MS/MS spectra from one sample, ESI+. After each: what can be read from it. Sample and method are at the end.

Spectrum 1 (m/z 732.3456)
70.0656 97 C4H8N+
97.0292 24
112.0509 24
116.0713 24 C5H10NO2+
136.0619 68 C5H6N5+
157.0971 22 C7H13N2O2+
185.0934 31 C5H14FN2O4+
213.1248 100 C7H18FN2O4+
300.1545 26
358.1796 14
Interpretation: Formula C39H44F3N7O4 ([M+H]+), rings plus double bonds: 20. No structure assigned.

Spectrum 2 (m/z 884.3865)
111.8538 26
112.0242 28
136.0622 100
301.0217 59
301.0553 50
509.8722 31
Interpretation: Unassigned.

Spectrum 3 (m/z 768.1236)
70.0657 100 C4H8N+
72.0814 16 C4H10N+
84.0453 18 C4H6NO+
84.0809 29 C5H10N+
86.0970 15 C5H12N+
88.0223 19 C3H6NS+
129.1020 24
132.0472 19 C5H10NOS+
136.0623 67 C5H6N5+
261.1281 96
Interpretation: Coenzyme a, CC(C)(COP(=O)(O)OP(=O)(O)OCC1OC(n2cnc3c(N)ncnc32)C(O)C1OP(=O)(O)O)C(O)C(=O)NCCC(=O)NCCS or a close isomer (C21H36N7O16P3S, [M+H]+).
Possible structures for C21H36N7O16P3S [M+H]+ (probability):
Coenzyme a, CC(C)(COP(=O)(O)OP(=O)(O)OCC1OC(n2cnc3c(N)ncnc32)C(O)C1OP(=O)(O)O)C(O)C(=O)NCCC(=O)NCCS, p=45%
CC(C)(COP(=O)(O)OP(=O)(O)OCC1OC(n2cnc3c(N)ncnc32)C(OP(=O)(O)O)C1O)C(O)C(=O)NCCC(=O)NCCS, p=10%
CC(C)(COP(=O)(OCC1OC(n2cnc3c(N)ncnc32)C(O)C1OP(=O)(O)O)OP(=O)(O)O)C(O)C(=O)NCCC(=O)NCCS, p=5%
something else, p=40%

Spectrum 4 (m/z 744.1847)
70.0658 100 C4H8N+
72.0815 11 C4H10N+
84.0445 13 C4H6NO+
84.0810 38 C5H10N+
86.0970 17 C5H12N+
99.0561 12 C4H7N2O+
129.1019 36
136.0623 46 C5H6N5+
159.0580 23
317.1506 49
Interpretation: Ion formula C24H40N7O14P2S+; adduct and structure open.

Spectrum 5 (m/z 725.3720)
56.0499 9 C3H6N+
60.0451 16 C2H6NO+
70.0658 100 C4H8N+
84.0447 30 C4H6NO+
84.0810 81 C5H10N+
86.0972 27 C5H12N+
101.0710 9 C4H9N2O+
102.0553 14 C4H8NO2+
129.1020 73
226.1191 9 C10H16N3O3+
Interpretation: Formula only (level 4): C40H46F2N8O3, [M+H]+.

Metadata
Organism listed for the study: Rattus norvegicus
MS platform: Thermo Q Exactive HF-X Orbitrap
Sample: method: positive ion mode, reversed phase HSS T3; chromatography: Reversed phase; ACQUITY UPLC HSS T3 (100 x 2.1mm,1.8um); material: Rat H9C2 cell line
Dataset: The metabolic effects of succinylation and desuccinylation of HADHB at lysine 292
